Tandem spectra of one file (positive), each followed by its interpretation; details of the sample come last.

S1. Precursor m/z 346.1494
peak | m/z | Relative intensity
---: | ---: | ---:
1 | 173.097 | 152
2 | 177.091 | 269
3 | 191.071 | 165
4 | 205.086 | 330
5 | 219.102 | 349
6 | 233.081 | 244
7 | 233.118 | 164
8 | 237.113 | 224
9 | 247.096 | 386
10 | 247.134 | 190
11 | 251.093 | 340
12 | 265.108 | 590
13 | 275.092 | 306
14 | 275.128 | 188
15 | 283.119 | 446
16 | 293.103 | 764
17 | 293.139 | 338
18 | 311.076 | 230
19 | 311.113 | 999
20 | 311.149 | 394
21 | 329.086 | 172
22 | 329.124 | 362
C15H24NO8+; most likely C15H20O8 as [M+NH4]+. No structure assigned. Confidence 0.97. Observed at 182 s.
Peak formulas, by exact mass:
- 173.097 C12H13O+ loss of C3H11NO7
- 177.091 C11H13O2+ loss of C4H11NO6
- 205.086 C12H13O3+ loss of C3H11NO5
- 219.102 C13H15O3+ loss of C2H9NO5
- 233.081 C13H13O4+ loss of C2H11NO4
- 233.118 C14H17O3+ loss of CH7NO5
- 237.113 C13H17O4+ loss of C2H7NO4
- 247.096 C14H15O4+ loss of CH9NO4
- 251.093 C13H15O5+ loss of C2H9NO3
- 265.108 C14H17O5+ loss of CH7NO3
- 275.092 C15H15O5+ loss of H9NO3
- 283.119 C14H19O6+ loss of CH5NO2
- 293.103 C15H17O6+ loss of 2 H2O + NH3
- 311.113 C15H19O7+ loss of H2O + NH3
- 329.124 C15H21O8+ loss of NH3

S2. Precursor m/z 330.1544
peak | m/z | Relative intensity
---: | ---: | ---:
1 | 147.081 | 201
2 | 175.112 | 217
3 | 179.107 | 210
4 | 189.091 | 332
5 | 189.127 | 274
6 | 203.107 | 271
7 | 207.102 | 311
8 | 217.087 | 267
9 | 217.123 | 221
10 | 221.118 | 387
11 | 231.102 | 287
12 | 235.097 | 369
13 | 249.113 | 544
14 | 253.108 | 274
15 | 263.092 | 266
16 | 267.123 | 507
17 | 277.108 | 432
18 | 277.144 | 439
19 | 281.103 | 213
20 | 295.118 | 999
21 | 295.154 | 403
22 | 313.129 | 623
C15H24NO7+; most likely C15H20O7 as [M+NH4]+. No structure assigned. Confidence 0.96. Observed at 215 s.
Peak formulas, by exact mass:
- 147.081 C10H11O+ loss of C5H13NO6
- 175.112 C12H15O+ loss of C3H9NO6
- 179.107 C11H15O2+ loss of C4H9NO5
- 189.091 C12H13O2+ loss of C3H11NO5
- 189.127 C13H17O+ loss of C2H7NO6
- 203.107 C13H15O2+ loss of C2H9NO5
- 207.102 C12H15O3+ loss of C3H9NO4
- 217.087 C13H13O3+ loss of C2H11NO4
- 217.123 C14H17O2+ loss of CH7NO5
- 221.118 C13H17O3+ loss of C2H7NO4
- 231.102 C14H15O3+ loss of CH9NO4
- 235.097 C13H15O4+ loss of C2H9NO3
- 249.113 C14H17O4+ loss of CH7NO3
- 253.108 C13H17O5+ loss of C2H7NO2
- 263.092 C14H15O5+ loss of CH9NO2
- 267.123 C14H19O5+ loss of CH5NO2
- 277.108 C15H17O5+ loss of 2 H2O + NH3
- 281.103 C14H17O6+ loss of CH7NO
- 295.118 C15H19O6+ loss of H2O + NH3
- 313.129 C15H21O7+ loss of NH3

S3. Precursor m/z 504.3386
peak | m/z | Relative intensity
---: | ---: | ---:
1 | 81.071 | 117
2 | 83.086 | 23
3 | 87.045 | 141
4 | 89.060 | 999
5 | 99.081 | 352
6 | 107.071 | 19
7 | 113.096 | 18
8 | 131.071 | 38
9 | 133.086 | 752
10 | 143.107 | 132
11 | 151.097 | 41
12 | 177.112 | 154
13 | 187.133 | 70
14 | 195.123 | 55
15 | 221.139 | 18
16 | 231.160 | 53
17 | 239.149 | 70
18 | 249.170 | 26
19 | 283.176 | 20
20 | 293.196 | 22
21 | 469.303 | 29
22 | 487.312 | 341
C22H50NO11+; most likely C22H46O11 as [M+NH4]+. No structure assigned. Class: Organooxygen compounds. Confidence 1.00. Observed at 208 s.
Peak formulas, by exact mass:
- 81.071 C6H9+
- 87.045 C4H7O2+
- 89.060 C4H9O2+
- 99.081 C6H11O+
- 133.086 C6H13O3+
- 143.107 C8H15O2+
- 151.097 C6H15O4+
- 177.112 C8H17O4+
- 187.133 C10H19O3+
- 195.123 C8H19O5+
- 231.160 C12H23O4+
- 239.149 C10H23O6+
- 487.312 C22H47O11+ loss of NH3

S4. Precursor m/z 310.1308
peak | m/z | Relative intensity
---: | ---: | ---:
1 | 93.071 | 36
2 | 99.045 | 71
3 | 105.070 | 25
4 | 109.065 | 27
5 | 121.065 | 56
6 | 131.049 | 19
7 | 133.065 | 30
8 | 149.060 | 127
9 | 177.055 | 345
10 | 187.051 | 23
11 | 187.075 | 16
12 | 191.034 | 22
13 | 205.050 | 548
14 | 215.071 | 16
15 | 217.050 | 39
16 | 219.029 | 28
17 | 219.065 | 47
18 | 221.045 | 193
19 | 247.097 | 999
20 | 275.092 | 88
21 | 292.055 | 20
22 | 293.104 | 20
Unknown. Observed at 200 s.

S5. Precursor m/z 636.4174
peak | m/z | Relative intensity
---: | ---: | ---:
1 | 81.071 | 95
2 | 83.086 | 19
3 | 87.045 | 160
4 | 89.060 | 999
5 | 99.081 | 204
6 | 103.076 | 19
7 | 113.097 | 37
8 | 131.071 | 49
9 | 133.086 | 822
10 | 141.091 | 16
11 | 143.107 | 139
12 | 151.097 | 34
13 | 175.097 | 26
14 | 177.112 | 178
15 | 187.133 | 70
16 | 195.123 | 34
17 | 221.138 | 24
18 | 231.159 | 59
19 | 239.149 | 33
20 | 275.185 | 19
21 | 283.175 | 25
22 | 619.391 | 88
C28H62NO14+; most likely C28H58O14 as [M+NH4]+. No structure assigned. Confidence 0.99. Observed at 217 s.
Peak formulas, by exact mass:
- 81.071 C6H9+
- 87.045 C4H7O2+
- 89.060 C4H9O2+
- 99.081 C6H11O+
- 131.071 C6H11O3+
- 133.086 C6H13O3+
- 143.107 C8H15O2+
- 177.112 C8H17O4+
- 187.133 C10H19O3+
- 231.159 C12H23O4+
- 619.391 C28H59O14+ loss of NH3

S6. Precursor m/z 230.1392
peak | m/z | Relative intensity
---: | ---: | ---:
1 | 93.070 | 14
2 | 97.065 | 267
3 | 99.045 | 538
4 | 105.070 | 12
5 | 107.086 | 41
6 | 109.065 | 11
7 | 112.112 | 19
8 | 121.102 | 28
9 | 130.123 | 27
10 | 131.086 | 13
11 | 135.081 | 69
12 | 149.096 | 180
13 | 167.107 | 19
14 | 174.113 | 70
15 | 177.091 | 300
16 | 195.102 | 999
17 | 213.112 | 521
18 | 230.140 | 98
The ion is C11H20NO4+. Class: Lactones. Confidence 1.00. Observed at 196 s.
Peak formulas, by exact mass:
- 97.065 C6H9O+ loss of C5H11NO3
- 99.045 C5H7O2+ loss of C6H13NO2
- 107.086 C8H11+ loss of C3H9NO4
- 135.081 C9H11O+ loss of C2H9NO3
- 149.096 C10H13O+ loss of CH7NO3
- 174.113 C8H16NO3+ loss of C3H4O
- 177.091 C11H13O2+ loss of 2 H2O + NH3
- 195.102 C11H15O3+ loss of H2O + NH3
- 213.112 C11H17O4+ loss of NH3
- 230.140 C11H20NO4+ (precursor)

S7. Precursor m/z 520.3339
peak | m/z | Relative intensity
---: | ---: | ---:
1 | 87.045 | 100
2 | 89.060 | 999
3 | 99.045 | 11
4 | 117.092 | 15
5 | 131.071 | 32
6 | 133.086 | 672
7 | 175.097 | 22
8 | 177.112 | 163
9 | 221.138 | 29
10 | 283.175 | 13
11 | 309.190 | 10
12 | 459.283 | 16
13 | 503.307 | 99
Putatively undecaethylene glycol (C22H46O12, [M+NH4]+): OCCOCCOCCOCCOCCOCCOCCOCCOCCOCCOCCO. (Organic oxygen compounds / Organooxygen compounds). Observed at 191 s.
Peak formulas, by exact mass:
- 87.045 C4H7O2+
- 89.060 C4H9O2+
- 131.071 C6H11O3+
- 133.086 C6H13O3+
- 175.097 C8H15O4+
- 177.112 C8H17O4+
- 221.138 C10H21O5+
- 503.307 C22H47O12+ loss of NH3

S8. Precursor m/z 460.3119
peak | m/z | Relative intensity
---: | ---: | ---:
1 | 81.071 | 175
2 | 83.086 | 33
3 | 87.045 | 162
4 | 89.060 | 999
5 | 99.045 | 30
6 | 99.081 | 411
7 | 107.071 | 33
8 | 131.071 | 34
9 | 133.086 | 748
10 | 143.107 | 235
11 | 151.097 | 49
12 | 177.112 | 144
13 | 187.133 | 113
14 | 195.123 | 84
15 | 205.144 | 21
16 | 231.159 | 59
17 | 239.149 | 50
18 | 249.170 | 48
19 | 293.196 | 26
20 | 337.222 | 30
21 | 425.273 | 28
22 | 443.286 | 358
C20H46NO10+; most likely C20H42O10 as [M+NH4]+. No structure assigned. Class: Organooxygen compounds. Confidence 1.00. Observed at 204 s.
Peak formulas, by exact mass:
- 81.071 C6H9+
- 87.045 C4H7O2+
- 89.060 C4H9O2+
- 99.081 C6H11O+
- 133.086 C6H13O3+
- 143.107 C8H15O2+
- 151.097 C6H15O4+
- 177.112 C8H17O4+
- 187.133 C10H19O3+
- 195.123 C8H19O5+
- 231.159 C12H23O4+
- 239.149 C10H23O6+
- 249.170 C12H25O5+
- 443.286 C20H43O10+ loss of NH3

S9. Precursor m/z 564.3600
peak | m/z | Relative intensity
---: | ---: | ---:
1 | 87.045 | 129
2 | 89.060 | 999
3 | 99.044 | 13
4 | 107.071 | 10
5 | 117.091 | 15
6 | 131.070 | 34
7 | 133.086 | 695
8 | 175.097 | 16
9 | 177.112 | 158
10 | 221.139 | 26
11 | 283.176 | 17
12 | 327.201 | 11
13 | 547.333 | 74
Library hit: dodecaethylene glycol; C24H50O13; [M+NH4]+; OCCOCCOCCOCCOCCOCCOCCOCCOCCOCCOCCOCCO. Compound class: Organic oxygen compounds / Organooxygen compounds. Observed at 194 s.
Peak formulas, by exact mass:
- 87.045 C4H7O2+
- 89.060 C4H9O2+
- 117.091 C6H13O2+
- 131.070 C6H11O3+
- 133.086 C6H13O3+
- 175.097 C8H15O4+
- 177.112 C8H17O4+
- 221.139 C10H21O5+
- 547.333 C24H51O13+ loss of NH3

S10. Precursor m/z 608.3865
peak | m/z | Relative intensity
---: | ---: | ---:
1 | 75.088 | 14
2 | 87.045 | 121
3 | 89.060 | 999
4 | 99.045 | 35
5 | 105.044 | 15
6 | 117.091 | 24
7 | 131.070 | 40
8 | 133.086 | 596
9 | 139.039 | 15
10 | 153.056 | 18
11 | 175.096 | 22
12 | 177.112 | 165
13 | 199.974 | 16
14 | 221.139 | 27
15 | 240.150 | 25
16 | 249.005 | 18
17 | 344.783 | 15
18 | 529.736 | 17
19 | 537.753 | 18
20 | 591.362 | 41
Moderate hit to HO-PEG13-OH, OCCOCCOCCOCCOCCOCCOCCOCCOCCOCCOCCOCCOCCO; C26H54O14 as [M+NH4]+. The formula is firmer than the structure. Observed at 198 s.
Peak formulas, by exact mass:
- 87.045 C4H7O2+
- 89.060 C4H9O2+
- 117.091 C6H13O2+
- 133.086 C6H13O3+
- 177.112 C8H17O4+
- 221.139 C10H21O5+

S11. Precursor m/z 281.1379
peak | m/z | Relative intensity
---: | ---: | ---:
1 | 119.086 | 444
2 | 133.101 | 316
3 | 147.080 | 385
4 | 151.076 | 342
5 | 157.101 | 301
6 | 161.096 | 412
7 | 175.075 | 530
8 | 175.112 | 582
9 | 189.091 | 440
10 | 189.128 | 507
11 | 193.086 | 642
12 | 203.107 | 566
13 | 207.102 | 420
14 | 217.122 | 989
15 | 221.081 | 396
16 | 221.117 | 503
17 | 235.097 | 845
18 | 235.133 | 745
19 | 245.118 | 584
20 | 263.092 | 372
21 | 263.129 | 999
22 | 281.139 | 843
The ion is C15H21O5+. Confidence 1.00. Observed at 215 s.
Peak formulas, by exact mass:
- 119.086 C9H11+ loss of C6H10O5
- 133.101 C10H13+ loss of C5H8O5
- 147.080 C10H11O+ loss of C5H10O4
- 151.076 C9H11O2+ loss of C6H10O3
- 157.101 C12H13+ loss of C3H8O5
- 161.096 C11H13O+ loss of C4H8O4
- 175.075 C11H11O2+ loss of C4H10O3
- 175.112 C12H15O+ loss of C3H6O4
- 189.091 C12H13O2+ loss of C3H8O3
- 189.128 C13H17O+ loss of C2H4O4
- 193.086 C11H13O3+ loss of C4H8O2
- 203.107 C13H15O2+ loss of C2H6O3
- 207.102 C12H15O3+ loss of C3H6O2
- 217.122 C14H17O2+ loss of CH2O2 + H2O
- 221.081 C12H13O4+ loss of C3H8O
- 235.097 C13H15O4+ loss of C2H6O
- 235.133 C14H19O3+ loss of CH2O2
- 245.118 C15H17O3+ loss of 2 H2O
- 263.129 C15H19O4+ loss of H2O
- 281.139 C15H21O5+ (precursor)

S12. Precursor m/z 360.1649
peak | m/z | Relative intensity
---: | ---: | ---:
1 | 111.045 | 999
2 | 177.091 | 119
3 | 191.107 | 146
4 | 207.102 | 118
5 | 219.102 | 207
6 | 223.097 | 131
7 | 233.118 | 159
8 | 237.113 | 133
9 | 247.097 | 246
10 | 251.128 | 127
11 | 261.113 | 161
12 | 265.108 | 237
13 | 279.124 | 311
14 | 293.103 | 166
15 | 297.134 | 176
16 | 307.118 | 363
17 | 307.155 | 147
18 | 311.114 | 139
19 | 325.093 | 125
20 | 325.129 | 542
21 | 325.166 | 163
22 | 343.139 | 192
C16H26NO8+; most likely C16H22O8 as [M+NH4]+. No structure assigned. Confidence 0.94. Observed at 206 s.
Peak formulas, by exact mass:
- 111.045 C6H7O2+
- 177.091 C11H13O2+ loss of C5H13NO6
- 191.107 C12H15O2+ loss of C4H11NO6
- 207.102 C12H15O3+ loss of C4H11NO5
- 219.102 C13H15O3+ loss of C3H11NO5
- 223.097 C12H15O4+ loss of C4H11NO4
- 233.118 C14H17O3+ loss of C2H9NO5
- 237.113 C13H17O4+ loss of C3H9NO4
- 247.097 C14H15O4+ loss of C2H11NO4
- 251.128 C14H19O4+ loss of C2H7NO4
- 261.113 C15H17O4+ loss of CH9NO4
- 265.108 C14H17O5+ loss of C2H9NO3
- 279.124 C15H19O5+ loss of CH7NO3
- 293.103 C15H17O6+ loss of CH9NO2
- 297.134 C15H21O6+ loss of CH5NO2
- 307.118 C16H19O6+ loss of 2 H2O + NH3
- 311.114 C15H19O7+ loss of CH7NO
- 325.129 C16H21O7+ loss of H2O + NH3
- 343.139 C16H23O8+ loss of NH3

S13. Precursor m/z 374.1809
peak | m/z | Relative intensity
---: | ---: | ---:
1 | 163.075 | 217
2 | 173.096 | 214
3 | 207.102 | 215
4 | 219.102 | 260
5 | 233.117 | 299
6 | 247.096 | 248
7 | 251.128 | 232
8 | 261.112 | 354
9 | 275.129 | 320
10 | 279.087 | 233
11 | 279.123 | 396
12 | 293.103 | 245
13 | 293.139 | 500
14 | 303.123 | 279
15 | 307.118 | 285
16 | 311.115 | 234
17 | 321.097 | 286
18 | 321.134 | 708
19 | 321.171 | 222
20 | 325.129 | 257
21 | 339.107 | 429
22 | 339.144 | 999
C17H28NO8+; most likely C17H24O8 as [M+NH4]+. No structure assigned. Confidence 0.97. Observed at 210 s.
Peak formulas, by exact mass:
- 173.096 C12H13O+
- 207.102 C12H15O3+ loss of C5H13NO5
- 251.128 C14H19O4+ loss of C3H9NO4
- 261.112 C15H17O4+ loss of C2H11NO4
- 275.129 C16H19O4+ loss of CH9NO4
- 279.087 C14H15O6+ loss of C3H13NO2
- 279.123 C15H19O5+ loss of C2H9NO3
- 293.103 C15H17O6+ loss of C2H11NO2
- 293.139 C16H21O5+ loss of CH7NO3
- 303.123 C17H19O5+ loss of H9NO3
- 307.118 C16H19O6+ loss of CH9NO2
- 311.115 C15H19O7+ loss of C2H9NO
- 321.134 C17H21O6+ loss of 2 H2O + NH3
- 325.129 C16H21O7+ loss of CH7NO
- 339.144 C17H23O7+ loss of H2O + NH3

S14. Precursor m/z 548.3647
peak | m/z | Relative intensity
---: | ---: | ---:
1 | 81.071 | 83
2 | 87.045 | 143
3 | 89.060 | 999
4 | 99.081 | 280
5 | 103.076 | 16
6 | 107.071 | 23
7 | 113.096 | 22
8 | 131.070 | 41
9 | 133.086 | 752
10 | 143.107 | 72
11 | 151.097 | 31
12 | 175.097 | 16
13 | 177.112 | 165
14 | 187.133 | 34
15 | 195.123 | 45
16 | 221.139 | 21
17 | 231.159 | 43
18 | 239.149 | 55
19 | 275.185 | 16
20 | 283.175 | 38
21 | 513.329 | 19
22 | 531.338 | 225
C24H54NO12+; most likely C24H50O12 as [M+NH4]+. No structure assigned. Class: Organooxygen compounds. Confidence 0.99. Observed at 210 s.
Peak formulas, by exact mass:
- 81.071 C6H9+
- 87.045 C4H7O2+
- 89.060 C4H9O2+
- 99.081 C6H11O+
- 131.070 C6H11O3+
- 133.086 C6H13O3+
- 143.107 C8H15O2+
- 177.112 C8H17O4+
- 195.123 C8H19O5+
- 231.159 C12H23O4+
- 239.149 C10H23O6+
- 531.338 C24H51O12+ loss of NH3

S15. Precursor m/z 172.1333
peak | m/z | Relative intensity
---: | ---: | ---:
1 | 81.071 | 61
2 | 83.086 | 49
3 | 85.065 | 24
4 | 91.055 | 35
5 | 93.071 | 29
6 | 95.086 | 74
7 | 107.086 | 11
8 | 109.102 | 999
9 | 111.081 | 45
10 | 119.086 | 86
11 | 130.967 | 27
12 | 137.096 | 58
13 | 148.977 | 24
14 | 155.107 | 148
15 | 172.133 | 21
C9H18NO2+; most likely C9H14O2 as [M+NH4]+. No structure assigned. Confidence 0.83. Observed at 195 s.
Peak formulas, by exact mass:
- 81.071 C6H9+ loss of C3H9NO2
- 83.086 C6H11+ loss of C3H7NO2
- 95.086 C7H11+ loss of C2H7NO2
- 109.102 C8H13+ loss of CH5NO2
- 111.081 C7H11O+ loss of C2H7NO
- 119.086 C9H11+ loss of 2 H2O + NH3
- 137.096 C9H13O+ loss of H2O + NH3
- 155.107 C9H15O2+ loss of NH3
- 172.133 C9H18NO2+ (precursor)

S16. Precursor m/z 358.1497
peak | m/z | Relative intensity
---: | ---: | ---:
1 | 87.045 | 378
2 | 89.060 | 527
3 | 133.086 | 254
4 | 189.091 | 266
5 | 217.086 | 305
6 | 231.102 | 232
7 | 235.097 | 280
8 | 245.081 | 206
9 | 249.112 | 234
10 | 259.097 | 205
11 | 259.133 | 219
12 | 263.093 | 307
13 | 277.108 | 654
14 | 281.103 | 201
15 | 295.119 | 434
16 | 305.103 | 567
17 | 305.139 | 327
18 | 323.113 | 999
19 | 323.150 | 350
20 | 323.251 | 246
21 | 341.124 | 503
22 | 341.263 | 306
C16H24NO8+; most likely C16H20O8 as [M+NH4]+. No structure assigned. Confidence 0.95. Observed at 183 s.
Peak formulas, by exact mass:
- 87.045 C4H7O2+
- 89.060 C4H9O2+
- 133.086 C6H13O3+
- 189.091 C12H13O2+ loss of C4H11NO6
- 217.086 C13H13O3+ loss of C3H11NO5
- 231.102 C14H15O3+ loss of C2H9NO5
- 235.097 C13H15O4+ loss of C3H9NO4
- 245.081 C14H13O4+ loss of C2H11NO4
- 249.112 C14H17O4+ loss of C2H7NO4
- 259.097 C15H15O4+ loss of CH9NO4
- 263.093 C14H15O5+ loss of C2H9NO3
- 277.108 C15H17O5+ loss of CH7NO3
- 281.103 C14H17O6+ loss of C2H7NO2
- 295.119 C15H19O6+ loss of CH5NO2
- 305.103 C16H17O6+ loss of 2 H2O + NH3
- 323.113 C16H19O7+ loss of H2O + NH3
- 341.124 C16H21O8+ loss of NH3

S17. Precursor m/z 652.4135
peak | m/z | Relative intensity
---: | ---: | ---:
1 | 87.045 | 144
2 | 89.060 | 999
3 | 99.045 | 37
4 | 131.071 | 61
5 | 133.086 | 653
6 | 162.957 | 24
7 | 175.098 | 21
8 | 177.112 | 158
Level 3: C28H58O15 | [M+NH4]+ | HO-PEG14-OH or isomer | C(COCCOCCOCCOCCOCCOCCOCCOCCOCCOCCO)OCCOCCOCCO. Observed at 200 s.
Peak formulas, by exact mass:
- 87.045 C4H7O2+
- 89.060 C4H9O2+
- 131.071 C6H11O3+
- 133.086 C6H13O3+
- 175.098 C8H15O4+
- 177.112 C8H17O4+

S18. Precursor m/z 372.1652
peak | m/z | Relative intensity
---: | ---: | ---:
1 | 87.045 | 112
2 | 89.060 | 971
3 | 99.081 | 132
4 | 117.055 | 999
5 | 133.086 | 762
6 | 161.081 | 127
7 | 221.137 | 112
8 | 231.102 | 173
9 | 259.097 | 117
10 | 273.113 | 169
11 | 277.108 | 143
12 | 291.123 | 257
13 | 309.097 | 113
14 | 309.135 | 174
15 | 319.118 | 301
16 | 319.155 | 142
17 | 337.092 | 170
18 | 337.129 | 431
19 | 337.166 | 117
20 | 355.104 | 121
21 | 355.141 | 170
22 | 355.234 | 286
C17H26NO8+; most likely C17H22O8 as [M+NH4]+. No structure assigned. Confidence 0.96. Observed at 191 s.
Peak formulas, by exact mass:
- 87.045 C4H7O2+
- 89.060 C4H9O2+
- 99.081 C6H11O+
- 117.055 C5H9O3+
- 133.086 C6H13O3+
- 161.081 C7H13O4+
- 231.102 C14H15O3+ loss of C3H11NO5
- 259.097 C15H15O4+ loss of C2H11NO4
- 273.113 C16H17O4+ loss of CH9NO4
- 277.108 C15H17O5+ loss of C2H9NO3
- 291.123 C16H19O5+ loss of CH7NO3
- 309.097 C15H17O7+ loss of C2H9NO
- 309.135 C16H21O6+ loss of CH5NO2
- 319.118 C17H19O6+ loss of 2 H2O + NH3
- 337.129 C17H21O7+ loss of H2O + NH3
- 355.141 C17H23O8+ loss of NH3

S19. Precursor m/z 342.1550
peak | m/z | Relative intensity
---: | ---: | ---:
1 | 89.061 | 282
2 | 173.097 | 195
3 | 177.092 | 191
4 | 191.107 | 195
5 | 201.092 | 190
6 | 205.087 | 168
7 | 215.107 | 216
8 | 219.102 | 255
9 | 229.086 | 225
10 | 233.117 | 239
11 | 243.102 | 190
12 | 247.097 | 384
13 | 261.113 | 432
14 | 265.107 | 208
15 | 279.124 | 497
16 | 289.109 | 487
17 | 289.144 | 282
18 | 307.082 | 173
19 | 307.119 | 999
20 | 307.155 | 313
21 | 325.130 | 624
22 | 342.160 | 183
C16H24NO7+; most likely C16H20O7 as [M+NH4]+. No structure assigned. Confidence 0.94. Observed at 205 s.
Peak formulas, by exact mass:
- 89.061 C4H9O2+
- 173.097 C12H13O+ loss of C4H11NO6
- 177.092 C11H13O2+ loss of C5H11NO5
- 191.107 C12H15O2+ loss of C4H9NO5
- 201.092 C13H13O2+ loss of C3H11NO5
- 205.087 C12H13O3+ loss of C4H11NO4
- 215.107 C14H15O2+ loss of C2H9NO5
- 219.102 C13H15O3+ loss of C3H9NO4
- 229.086 C14H13O3+ loss of C2H11NO4
- 233.117 C14H17O3+ loss of C2H7NO4
- 243.102 C15H15O3+ loss of CH9NO4
- 247.097 C14H15O4+ loss of C2H9NO3
- 261.113 C15H17O4+ loss of CH7NO3
- 265.107 C14H17O5+ loss of C2H7NO2
- 279.124 C15H19O5+ loss of CH5NO2
- 289.109 C16H17O5+ loss of 2 H2O + NH3
- 307.119 C16H19O6+ loss of H2O + NH3
- 325.130 C16H21O7+ loss of NH3
- 342.160 C16H24NO7+ (precursor)

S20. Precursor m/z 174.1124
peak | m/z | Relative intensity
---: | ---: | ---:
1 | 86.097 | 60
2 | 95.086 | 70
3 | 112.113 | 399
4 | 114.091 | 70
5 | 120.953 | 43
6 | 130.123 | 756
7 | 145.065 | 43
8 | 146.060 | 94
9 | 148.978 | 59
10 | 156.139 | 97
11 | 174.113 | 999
The ion is C8H16NO3+. Possibly formed in the source. Confidence 1.00. Observed at 190 s.
Peak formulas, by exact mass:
- 86.097 C5H12N+ loss of C3H4O3
- 95.086 C7H11+ loss of CH5NO3
- 112.113 C7H14N+ loss of CH2O3
- 114.091 C6H12NO+ loss of C2H4O2
- 130.123 C7H16NO+ loss of CO2
- 174.113 C8H16NO3+ (precursor)

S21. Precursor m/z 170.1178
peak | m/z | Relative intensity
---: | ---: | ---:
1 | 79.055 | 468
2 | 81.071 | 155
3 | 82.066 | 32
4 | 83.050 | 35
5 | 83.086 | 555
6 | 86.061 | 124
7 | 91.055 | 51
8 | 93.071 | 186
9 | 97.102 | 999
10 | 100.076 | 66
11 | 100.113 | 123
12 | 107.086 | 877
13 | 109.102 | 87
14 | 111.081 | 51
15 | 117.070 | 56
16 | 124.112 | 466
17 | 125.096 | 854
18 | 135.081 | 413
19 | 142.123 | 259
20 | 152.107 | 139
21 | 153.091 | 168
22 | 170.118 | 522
The ion is C9H16NO2+. Confidence 1.00. Observed at 191 s.
Peak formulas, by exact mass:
- 79.055 C6H7+ loss of C3H9NO2
- 81.071 C6H9+ loss of C3H7NO2
- 83.086 C6H11+ loss of C3H5NO2
- 86.061 C4H8NO+ loss of C5H8O
- 91.055 C7H7+ loss of C2H9NO2
- 93.071 C7H9+ loss of C2H7NO2
- 97.102 C7H13+ loss of C2H3NO2
- 100.076 C5H10NO+ loss of C4H6O
- 100.113 C6H14N+ loss of C3H2O2
- 107.086 C8H11+ loss of CH5NO2
- 109.102 C8H13+ loss of CH3NO2
- 111.081 C7H11O+ loss of C2H5NO
- 117.070 C9H9+ loss of 2 H2O + NH3
- 124.112 C8H14N+ loss of CH2O2
- 125.096 C8H13O+ loss of CH3NO
- 135.081 C9H11O+ loss of H2O + NH3
- 142.123 C8H16NO+ loss of CO
- 152.107 C9H14NO+ loss of H2O
- 153.091 C9H13O2+ loss of NH3
- 170.118 C9H16NO2+ (precursor)

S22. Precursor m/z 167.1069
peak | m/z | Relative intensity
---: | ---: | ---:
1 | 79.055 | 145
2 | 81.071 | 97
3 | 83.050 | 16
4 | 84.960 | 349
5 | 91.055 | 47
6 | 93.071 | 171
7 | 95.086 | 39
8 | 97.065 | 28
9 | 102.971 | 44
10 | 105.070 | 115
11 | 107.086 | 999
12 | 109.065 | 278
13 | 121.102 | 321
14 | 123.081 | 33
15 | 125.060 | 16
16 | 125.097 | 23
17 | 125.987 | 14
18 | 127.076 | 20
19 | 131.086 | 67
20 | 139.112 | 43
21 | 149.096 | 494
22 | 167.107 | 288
The ion is C10H15O2+. Confidence 1.00. Observed at 208 s.
Peak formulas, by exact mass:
- 79.055 C6H7+ loss of C4H8O2
- 81.071 C6H9+ loss of C4H6O2
- 91.055 C7H7+ loss of C3H8O2
- 93.071 C7H9+ loss of C3H6O2
- 105.070 C8H9+ loss of C2H6O2
- 107.086 C8H11+ loss of C2H4O2
- 109.065 C7H9O+ loss of C3H6O
- 121.102 C9H13+ loss of CH2O2
- 131.086 C10H11+ loss of 2 H2O
- 139.112 C9H15O+ loss of CO
- 149.096 C10H13O+ loss of H2O
- 167.107 C10H15O2+ (precursor)

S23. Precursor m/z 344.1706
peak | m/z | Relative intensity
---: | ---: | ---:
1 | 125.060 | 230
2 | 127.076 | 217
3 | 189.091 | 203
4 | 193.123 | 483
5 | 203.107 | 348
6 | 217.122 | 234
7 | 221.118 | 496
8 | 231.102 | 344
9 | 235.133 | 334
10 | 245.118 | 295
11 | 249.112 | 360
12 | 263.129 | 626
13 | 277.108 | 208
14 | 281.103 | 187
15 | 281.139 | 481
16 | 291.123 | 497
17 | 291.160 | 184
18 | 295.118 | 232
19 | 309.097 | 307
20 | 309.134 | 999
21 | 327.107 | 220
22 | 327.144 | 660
C16H26NO7+; most likely C16H22O7 as [M+NH4]+. No structure assigned. Confidence 0.97. Observed at 214 s.
Peak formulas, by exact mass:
- 125.060 C7H9O2+
- 127.076 C7H11O2+
- 189.091 C12H13O2+ loss of C4H13NO5
- 193.123 C12H17O2+ loss of C4H9NO5
- 203.107 C13H15O2+ loss of C3H11NO5
- 217.122 C14H17O2+ loss of C2H9NO5
- 221.118 C13H17O3+ loss of C3H9NO4
- 231.102 C14H15O3+ loss of C2H11NO4
- 235.133 C14H19O3+ loss of C2H7NO4
- 245.118 C15H17O3+ loss of CH9NO4
- 249.112 C14H17O4+ loss of C2H9NO3
- 263.129 C15H19O4+ loss of CH7NO3
- 277.108 C15H17O5+ loss of CH9NO2
- 281.103 C14H17O6+ loss of C2H9NO
- 281.139 C15H21O5+ loss of CH5NO2
- 291.123 C16H19O5+ loss of 2 H2O + NH3
- 295.118 C15H19O6+ loss of CH7NO
- 309.134 C16H21O6+ loss of H2O + NH3
- 327.144 C16H23O7+ loss of NH3

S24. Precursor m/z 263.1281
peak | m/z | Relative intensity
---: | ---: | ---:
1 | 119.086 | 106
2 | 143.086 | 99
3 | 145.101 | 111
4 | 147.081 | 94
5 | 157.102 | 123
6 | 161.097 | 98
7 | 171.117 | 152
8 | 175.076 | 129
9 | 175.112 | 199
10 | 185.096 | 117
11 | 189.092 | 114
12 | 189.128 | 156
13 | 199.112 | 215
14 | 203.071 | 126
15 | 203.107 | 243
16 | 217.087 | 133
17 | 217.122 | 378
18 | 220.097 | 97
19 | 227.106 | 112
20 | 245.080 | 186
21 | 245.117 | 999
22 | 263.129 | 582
The ion is C15H19O4+. Confidence 1.00. Observed at 218 s.
Peak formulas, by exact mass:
- 119.086 C9H11+ loss of C6H8O4
- 143.086 C11H11+ loss of C4H8O4
- 145.101 C11H13+ loss of C4H6O4
- 147.081 C10H11O+ loss of C5H8O3
- 157.102 C12H13+ loss of C3H6O4
- 161.097 C11H13O+ loss of C4H6O3
- 171.117 C13H15+ loss of C2H4O4
- 175.076 C11H11O2+ loss of C4H8O2
- 175.112 C12H15O+ loss of C3H4O3
- 185.096 C13H13O+ loss of C2H6O3
- 189.092 C12H13O2+ loss of C3H6O2
- 189.128 C13H17O+ loss of C2H2O3
- 199.112 C14H15O+ loss of CH2O2 + H2O
- 203.071 C12H11O3+ loss of C3H8O
- 203.107 C13H15O2+ loss of C2H4O2
- 217.087 C13H13O3+ loss of C2H6O
- 217.122 C14H17O2+ loss of CH2O2
- 245.117 C15H17O3+ loss of H2O
- 263.129 C15H19O4+ (precursor)

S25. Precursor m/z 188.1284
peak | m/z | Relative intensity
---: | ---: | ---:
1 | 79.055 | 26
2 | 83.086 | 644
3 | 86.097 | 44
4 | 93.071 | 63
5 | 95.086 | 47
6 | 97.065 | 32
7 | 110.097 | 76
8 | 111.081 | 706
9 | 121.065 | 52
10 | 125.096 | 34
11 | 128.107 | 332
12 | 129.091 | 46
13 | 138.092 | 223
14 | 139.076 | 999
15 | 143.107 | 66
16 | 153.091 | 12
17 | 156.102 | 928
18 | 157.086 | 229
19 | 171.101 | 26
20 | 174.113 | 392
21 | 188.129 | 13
C9H18NO3+; most likely C9H17NO3 as [M+H]+. No structure assigned. Class: Fatty Acyls. Confidence 0.93. Observed at 204 s.
Possible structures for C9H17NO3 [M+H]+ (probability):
- methyl 8-amino-8-oxooctanoate, COC(=O)CCCCCCC(N)=O, p=0.35
- 9-amino-9-oxononanoic acid, NC(=O)CCCCCCCC(=O)O, p=0.04
- not listed, p=0.61
Peak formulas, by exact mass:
- 83.086 C6H11+ loss of C3H7NO3
- 86.097 C5H12N+ loss of C4H6O3
- 93.071 C7H9+ loss of C2H9NO3
- 95.086 C7H11+ loss of C2H7NO3
- 110.097 C7H12N+ loss of C2H6O3
- 111.081 C7H11O+ loss of C2H7NO2
- 121.065 C8H9O+ loss of CH9NO2
- 128.107 C7H14NO+ loss of C2H4O2
- 129.091 C7H13O2+ loss of C2H5NO
- 138.092 C8H12NO+ loss of CH6O2
- 139.076 C8H11O2+ loss of CH7NO
- 143.107 C8H15O2+ loss of CH3NO
- 156.102 C8H14NO2+ loss of CH4O
- 157.086 C8H13O3+ loss of CH5N
- 174.113 C8H16NO3+ loss of CH2
- 188.129 C9H18NO3+ (precursor)

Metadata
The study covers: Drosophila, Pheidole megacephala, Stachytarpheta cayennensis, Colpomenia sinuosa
Acquired on: Q Exactive
Preparation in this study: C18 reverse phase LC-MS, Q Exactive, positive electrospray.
Latitude and longitude as deposited: 21.59 N, 157.96 W
Method: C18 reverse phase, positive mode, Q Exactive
Material: seawater dissolved organic matter
Extract: methanol (100%)
Dataset: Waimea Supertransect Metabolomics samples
